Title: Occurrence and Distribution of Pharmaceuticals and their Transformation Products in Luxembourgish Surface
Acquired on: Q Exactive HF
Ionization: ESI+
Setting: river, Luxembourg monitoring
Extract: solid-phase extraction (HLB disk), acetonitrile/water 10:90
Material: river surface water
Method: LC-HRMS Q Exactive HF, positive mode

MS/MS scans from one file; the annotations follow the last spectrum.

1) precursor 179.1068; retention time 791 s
105.070 139 C8H9+ (C3H6O2 lost)
107.086 96 C8H11+ (C3H4O2 lost)
119.086 320 C9H11+ (C2H4O2 lost)
121.065 72 C8H9O+ (C3H6O lost)
123.081 74 C8H11O+ (C3H4O lost)
133.065 93 C9H9O+ (C2H6O lost)
133.101 408 C10H13+ (CH2O2 lost)
137.060 98 C8H9O2+ (C3H6 lost)
137.096 203 C9H13O+ (C2H2O lost)
151.076 98 C9H11O2+ (C2H4 lost)
151.112 209 C10H15O+ (CO lost)
161.096 292 C11H13O+ (H2O lost)
164.047 103
179.107 999 precursor
2) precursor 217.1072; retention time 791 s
55.055 44 C4H7+ (C6H10O5 lost)
83.049 67 C5H7O+ (C5H10O4 lost)
83.086 52 C6H11+ (C4H6O5 lost)
85.065 50 C5H9O+ (C5H8O4 lost)
101.060 48 C5H9O2+ (C5H8O3 lost)
111.044 241 C6H7O2+ (C4H10O3 lost)
127.076 45 C7H11O2+ (C3H6O3 lost)
129.055 84 C6H9O3+ (C4H8O2 lost)
155.071 999 C8H11O3+ (C2H6O2 lost)
157.101 42
171.117 72
173.081 247 C8H13O4+ (C2H4O lost)
199.097 54 C10H15O4+ (H2O lost)
217.107 744 precursor
3) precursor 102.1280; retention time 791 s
56.050 18
57.070 8 C4H9+ (C2H7N lost)
58.065 105 C3H8N+ (C3H8 lost)
72.081 24 C4H10N+ (C2H6 lost)
74.024 81
74.060 50
74.097 158 C4H12N+ (C2H4 lost)
84.045 20
85.029 7
102.128 999 precursor
4) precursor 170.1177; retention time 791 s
85.065 100 C5H9O+ (C4H7NO lost)
95.086 188 C7H11+ (C2H5NO2 lost)
97.065 77 C6H9O+ (C3H7NO lost)
110.060 317 C6H8NO+ (C3H8O lost)
110.097 126 C7H12N+ (C2H4O2 lost)
113.096 47 C7H13O+ (C2H3NO lost)
125.096 48 C8H13O+ (CH3NO lost)
127.112 130 C8H15O+ (HNCO lost)
138.092 702 C8H12NO+ (CH4O lost)
140.107 254 C8H14NO+ (CH2O lost)
142.123 47 C8H16NO+ (CO lost)
152.071 163
152.107 46 C9H14NO+ (H2O lost)
170.118 999 precursor
5) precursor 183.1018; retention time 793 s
95.086 218 C7H11+ (C3H4O3 lost)
99.044 145 C5H7O2+ (C5H8O lost)
109.065 152 C7H9O+ (C3H6O2 lost)
109.101 278 C8H13+ (C2H2O3 lost)
119.086 183 C9H11+ (CH2O2 + H2O lost)
123.081 624 C8H11O+ (C2H4O2 lost)
137.079 170
137.096 601 C9H13O+ (CH2O2 lost)
151.039 218
155.086 159
165.075 340
165.091 508 C10H13O2+ (H2O lost)
169.086 127 C9H13O3+ (CH2 lost)
183.102 999 precursor
6) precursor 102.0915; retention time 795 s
56.050 66 C3H6N+ (C2H6O lost)
57.070 30 C4H9+ (CH3NO lost)
58.065 344 C3H8N+ (C2H4O lost)
72.081 86 C4H10N+ (CH2O lost)
74.024 270
74.060 189 C3H8NO+ (C2H4 lost)
74.097 537 C4H12N+ (CO lost)
84.045 67
85.029 26
102.092 999 precursor
7) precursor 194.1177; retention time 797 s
55.055 71 C4H7+ (C7H9NO2 lost)
69.070 39 C5H9+ (C6H7NO2 lost)
97.101 180 C7H13+ (C4H3NO2 lost)
98.060 95 C5H8NO+ (C6H8O lost)
124.112 215 C8H14N+ (C3H2O2 lost)
134.060 32 C8H8NO+ (C3H8O lost)
138.128 369 C9H16N+ (C2O2 lost)
148.076 59 C9H10NO+ (C2H6O lost)
148.112 47 C10H14N+ (CH2O2 lost)
152.071 47 C8H10NO2+ (C3H6 lost)
152.107 180 C9H14NO+ (C2H2O lost)
166.123 404 C10H16NO+ (CO lost)
176.071 72
194.118 999 precursor
8) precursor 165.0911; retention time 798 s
91.054 127 C7H7+ (C3H6O2 lost)
93.070 108 C7H9+ (C3H4O2 lost)
104.964 147
105.070 287 C8H9+ (C2H4O2 lost)
109.101 92 C8H13+ (C2O2 lost)
119.086 654 C9H11+ (CH2O2 lost)
122.974 71
123.081 247 C8H11O+ (C2H2O lost)
136.076 82
137.079 574
137.096 288 C9H13O+ (CO lost)
147.081 308 C10H11O+ (H2O lost)
148.034 68
165.091 999 precursor
9) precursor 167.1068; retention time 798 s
79.054 111 C6H7+ (C4H8O2 lost)
81.070 105 C6H9+ (C4H6O2 lost)
84.960 164
93.070 249 C7H9+ (C3H6O2 lost)
107.086 709 C8H11+ (C2H4O2 lost)
109.065 217 C7H9O+ (C3H6O lost)
121.065 193 C8H9O+ (C2H6O lost)
121.101 568 C9H13+ (CH2O2 lost)
125.060 99 C7H9O2+ (C3H6 lost)
125.096 115 C8H13O+ (C2H2O lost)
139.076 180 C8H11O2+ (C2H4 lost)
149.060 210
149.096 424 C10H13O+ (H2O lost)
167.107 999 precursor
10) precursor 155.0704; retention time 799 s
55.055 69 C4H7+ (C4H4O3 lost)
67.054 48 C5H7+ (C3H4O3 lost)
83.049 101 C5H7O+ (C3H4O2 lost)
95.049 157 C6H7O+ (C2H4O2 lost)
95.086 52
108.959 57
109.065 62 C7H9O+ (CH2O2 lost)
109.101 78
111.044 93 C6H7O2+ (C2H4O lost)
113.060 71 C6H9O2+ (C2H2O lost)
123.044 64 C7H7O2+ (CH4O lost)
127.076 157 C7H11O2+ (CO lost)
137.060 49 C8H9O2+ (H2O lost)
155.070 999 precursor
11) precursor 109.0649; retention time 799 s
53.039 37 C4H5+ (C3H4O lost)
55.055 45 C4H7+ (C3H2O lost)
65.039 30
67.054 792 C5H7+ (C2H2O lost)
69.070 33
79.054 172 C6H7+ (CH2O lost)
81.034 37 C5H5O+ (C2H4 lost)
81.070 465 C6H9+ (CO lost)
91.054 68 C7H7+ (H2O lost)
94.042 154 C6H6O+•
95.049 36 C6H7O+ (CH2 lost)
107.049 39
107.086 36
109.065 999 precursor
12) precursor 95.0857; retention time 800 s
55.055 179 C4H7+ (C3H4 lost)
65.039 67 C5H5+ (C2H6 lost)
67.054 779 C5H7+ (C2H4 lost)
93.070 120
95.086 999 precursor

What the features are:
1 (179.1068): Likely formula C11H14O2 ([M+H]+, ion C11H15O2+).
Candidates, with the chance of each: Loliolide, CC1(C)CC(O)CC2(C)OC(=O)C=C12 as [M+H-H2O]+ (0.19) | 4a,7-dimethyl-6,8a-dihydro-5H-chromen-2-one, CC1=CC2OC(=O)C=CC2(C)CC1 as [M+H]+ (0.04) | something else (0.77)
2 (217.1072): Composition C10H17O5+; not identified further.
3 (102.1280): Likely formula C6H15N ([M+H]+, ion C6H16N+). Likely class: Organonitrogen compounds.
Candidates for C6H15N [M+H]+, with the chance of each: Triethylamine, CCN(CC)CC (0.57) | hexylamine, CCCCCCN (0.04) | something else (0.39)
4 (170.1177): Composition C9H16NO2+; not identified further.
5 (183.1018): Composition C10H15O3+; not identified further.
6 (102.0915): Composition C5H12NO+; not identified further.
7 (194.1177): Composition C11H16NO2+; not identified further.
8 (165.0911): Composition C10H13O2+; not identified further.
9 (167.1068): Composition C10H15O2+; not identified further.
10 (155.0704): Composition C8H11O3+; not identified further.
11 (109.0649): Composition C7H9O+; not identified further.
12 (95.0857): Composition C7H11+; not identified further.
